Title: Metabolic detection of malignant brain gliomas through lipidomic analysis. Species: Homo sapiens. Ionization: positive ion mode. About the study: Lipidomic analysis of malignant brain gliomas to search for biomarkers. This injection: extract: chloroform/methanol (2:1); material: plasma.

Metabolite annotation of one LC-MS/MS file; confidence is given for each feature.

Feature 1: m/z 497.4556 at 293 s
# large
57.0707 [C4H9+], 71.0863 [C5H11+], 85.1018 [C6H13+], 101.0602 [C5H9O2+], 111.0445 [C6H7O2+], 129.0549 [C6H9O3+]
# medium
99.1174 [C7H15+], 147.0652 [C6H11O4+], 297.2432 [C18H33O3+], 311.2570 [C19H35O3+ (loss of C12H26O)]
Annotation?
Ion formula C31H61O4+; adduct and structure open.

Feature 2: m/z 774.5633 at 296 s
# large
184.0734
# medium
86.0971 [C5H12N+], 774.5643 [C42H81NO9P+ precursor]
# small
60.0816, 104.1075, 125.0001 [C2H6O4P+], 185.0770
Identity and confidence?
Ion formula C42H81NO9P+; adduct and structure open.

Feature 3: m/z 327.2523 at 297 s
# large
57.0707 [C4H9+], 127.1119 [C8H15O+], 327.2528 [C19H35O4+ precursor]
# medium
67.0550 [C5H7+], 109.1015 [C8H13+]
# small
59.0613, 103.0755, 135.0445, 272.9433
Annotation?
Ion formula C19H35O4+; adduct and structure open. May be an in-source fragment.

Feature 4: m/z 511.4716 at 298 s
# large
57.0708 [C4H9+], 71.0863 [C5H11+], 85.1019 [C6H13+], 129.0549 [C6H9O3+]
# medium
101.0603 [C5H9O2+], 111.0444 [C6H7O2+], 147.0653 [C6H11O4+], 311.2584 [C19H35O3+]
# small
99.1177 [C7H15+], 113.1334 [C8H17+]
Annotation?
Ion formula C32H63O4+; adduct and structure open. Class: Fatty Acyls.

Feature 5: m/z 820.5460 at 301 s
# large
184.0734
# medium
86.0971 [C5H12N+], 125.0000, 637.4803, 761.4722 [C41H71NaO9P+ (loss of C3H9N)], 820.5481 [C44H80NNaO9P+ precursor]
# small
146.9817 [C2H5NaO4P+], 638.4834, 756.5526, 788.5797
What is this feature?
Ion formula C44H80NNaO9P+; adduct and structure open. Class: Glycerophospholipids. This ion alone may not settle the call.
